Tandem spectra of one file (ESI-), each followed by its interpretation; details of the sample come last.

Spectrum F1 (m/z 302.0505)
strong (>30%): 110.024 [C5H4NO2- loss of C6H8O7] 128.035 [C5H6NO3- loss of C6H6O6]
medium (5-30%): 96.009 [C4H2NO2-] 240.050 [C10H10NO6- loss of CH2O3] 111.028 146.046 [C5H8NO4- loss of C6H4O5]
weak (<5%): 111.009 [C5H3O3- loss of C6H9NO6] 196.061 [C9H10NO4- loss of C2H2O5] 155.046
Ion C11H12NO9-, likely [M-H]- of C11H13NO9; structure open. Class: Carboxylic acids and derivatives. RT 1.2 min. Collision energy 35.
Chance of each structure for C11H13NO9 [M-H]-: O=C(O)CCC(C(=O)O)N1C(=O)CC(O)(CC(=O)O)C1=O (6%); O=C(O)C=C(CC(=O)O)C(=O)NC(CCC(=O)O)C(=O)O (in silico) (4%); O=C(O)CCC(NC(=O)CC1C(=O)OC1C(=O)O)C(=O)O (in silico) (4%); O=C(O)CCC(NC(=O)C1CC(=O)OC1C(=O)O)C(=O)O (in silico) (3%); something else (83%)

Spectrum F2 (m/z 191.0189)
strong (>30%): 111.008 [C5H3O3- loss of CH4O4] 87.008 [C3H3O3- loss of C3H4O4] 85.029 [C4H5O2- loss of C2H2O5]
medium (5-30%): 191.019 [C6H7O7- precursor] 129.019 [C5H5O4- loss of CH2O3] 57.034 [C3H5O- loss of C3H2O6]
weak (<5%): 112.012
Putatively Citric acid (C6H8O7, [M-H]-): O=C(O)CC(O)(CC(=O)O)C(=O)O. Belongs to Organic acids and derivatives / Carboxylic acids and derivatives. RT 1.2 min. Collision energy 35.

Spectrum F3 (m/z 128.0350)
strong (>30%): 128.035 [C5H6NO3- precursor]
medium (5-30%): 85.029 [C4H5O2- loss of HNCO]
weak (<5%): 101.024 [C4H5O3- loss of HCN] 84.045 [C4H6NO- loss of CO2] 82.030 [C4H4NO- loss of CH2O2]
Composition C5H6NO3-; not identified further. RT 1.2 min. Collision energy 35.

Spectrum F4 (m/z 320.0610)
strong (>30%): 110.024 [C5H4NO2-]
medium (5-30%): 128.035 [C5H6NO3- loss of C6H8O7] 240.050 [C10H10NO6- loss of CH4O4] 111.008 [C5H3O3-] 172.061 [C7H10NO4- loss of C4H4O6] 216.050 [C8H10NO6- loss of C3H4O4]
weak (<5%): 111.028 196.061 86.024
Ion C11H14NO10-, likely [M-H]- of C11H15NO10; structure open. Class: Carboxylic acids and derivatives. RT 1.2 min. Collision energy 35.
Chance of each structure for C11H15NO10 [M-H]-: O=C(O)CCC(NC(=O)CC(O)(CC(=O)O)C(=O)O)C(=O)O (47%); O=C(O)CCC(NC(=O)C(O)(CC(=O)O)CC(=O)O)C(=O)O (30%); something else (23%)

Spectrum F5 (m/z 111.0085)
strong (>30%): 111.008 [C5H3O3- precursor] 67.019 [C4H3O- loss of CO2]
medium (5-30%): 45.024 86.108 66.054
Composition C5H3O3-; not identified further. May be an in-source fragment. RT 1.2 min. Collision energy 35.

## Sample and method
Acquired on: Thermo Orbitrap Exploris 480
Run type: pooled QC
This injection: material: Urine; chromatography: Reversed phase; ACQUITY UPLC HSS C18 (100 x 2.1mm,1.8um); sample source: Solvent Mixture
Dataset: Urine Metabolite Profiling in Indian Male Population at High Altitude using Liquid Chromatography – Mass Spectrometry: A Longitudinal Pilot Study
